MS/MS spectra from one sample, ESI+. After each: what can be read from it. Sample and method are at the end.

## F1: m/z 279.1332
94.0652:4[C6H8N+] 132.0808:100[C9H10N+] 142.0863:9[C7H12NO2+] 149.0236:6[C8H5O3+] 179.1181:8[C10H15N2O+] 251.1390:31[C13H19N2O3+ (CO lost)] 279.1339:28[precursor]
Identity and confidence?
The ion is C14H19N2O4+. Confidence 0.99. It comes off at 2.8 min.

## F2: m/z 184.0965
84.9598:5 95.0856:11[C7H11+ (C2H3NO3 lost)] 110.0966:6[C7H12N+ (C2H2O3 lost)] 113.9638:22 120.0810:13[C8H10N+ (CH2O2 + H2O lost)] 121.0648:6[C8H9O+ (CH5NO2 lost)] 123.0805:14[C8H11O+ (CH3NO2 lost)] 124.0758:55[C7H10NO+ (C2H4O2 lost)] 131.9743:8 138.0914:63[C8H12NO+ (CH2O2 lost)] 141.9586:6 143.9193:7 148.0758:12[C9H10NO+ (2 H2O lost)] 149.0597:5[C9H9O2+ (H2O + NH3 lost)] 156.1021:6[C8H14NO2+ (CO lost)] 159.9692:6 166.0863:88[C9H12NO2+ (H2O lost)] 184.0969:100[precursor]
What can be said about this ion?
Likely formula C9H13NO3 ([M+H]+, ion C9H14NO3+). Confidence 0.87. It comes off at 2.8 min.

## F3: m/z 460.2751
72.0807:6[C4H10N+] 86.0964:100[C5H12N+] 157.1337:16[C8H17N2O+] 159.1129:40[C7H15N2O2+] 161.0921:11[C6H13N2O3+] 185.1285:33[C9H17N2O2+] 187.1077:59[C8H15N2O3+] 300.1913:10[C14H26N3O4+]
Annotation?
Likely formula C20H37N5O7 ([M+H]+, ion C20H38N5O7+). Likely class: Carboxylic acids and derivatives. Confidence 0.96. It comes off at 2.8 min.
Possible structures for C20H37N5O7 [M+H]+ (probability): CCC(C)C(NC(=O)C(NC(=O)C(N)CO)C(C)C)C(=O)NC(C)C(=O)NC(C)C(=O)O (in silico) 0.11 | not listed 0.89

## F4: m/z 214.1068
122.0602:7[C7H8NO+ (C3H8O3 lost)] 125.0960:8[C8H13O+ (C2H3NO3 lost)] 131.0016:6 131.9298:20 136.0757:23[C8H10NO+ (C2H6O3 lost)] 137.0598:5[C8H9O2+ (C2H7NO2 lost)] 140.1068:8[C8H14NO+ (C2H2O3 lost)] 149.0121:13 149.9404:38 153.0911:13[C9H13O2+ (CH3NO2 lost)] 164.0706:45[C9H10NO2+ (CH6O2 lost)] 168.1019:100[C9H14NO2+ (CH2O2 lost)] 182.0812:40[C9H12NO3+ (CH4O lost)] 196.0968:27[C10H14NO3+ (H2O lost)] 214.1071:45[precursor]
Which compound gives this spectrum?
Likely formula C10H15NO4 ([M+H]+, ion C10H16NO4+). Confidence 0.73. It comes off at 2.9 min.
Possible structures for C10H15NO4 [M+H]+ (probability): kainic acid, C=C(C)C1CNC(C(=O)O)C1CC(=O)O 0.18 | CC1(C)OC(=O)CC2C(C(=O)O)NCC21 0.04 | not listed 0.78

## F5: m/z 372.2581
86.0965:4 89.0597:100[C4H9O2+] 133.0859:79[C6H13O3+] 177.1123:14[C8H17O4+] 327.2007:7[C14H31O8+ (C2H7N lost)]
Best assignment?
Likely formula C16H34O8 ([M+NH4]+, ion C16H38NO8+). Likely class: Organooxygen compounds. Confidence 0.98. It comes off at 2.9 min.
Possible structures for C16H34O8 [M+NH4]+ (probability): CCOCCOCCOCCOCCOCCOCCOCCO 0.30 | not listed 0.70

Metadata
Sample origin: Pan troglodytes
Acquired on: Q Exactive
Preparation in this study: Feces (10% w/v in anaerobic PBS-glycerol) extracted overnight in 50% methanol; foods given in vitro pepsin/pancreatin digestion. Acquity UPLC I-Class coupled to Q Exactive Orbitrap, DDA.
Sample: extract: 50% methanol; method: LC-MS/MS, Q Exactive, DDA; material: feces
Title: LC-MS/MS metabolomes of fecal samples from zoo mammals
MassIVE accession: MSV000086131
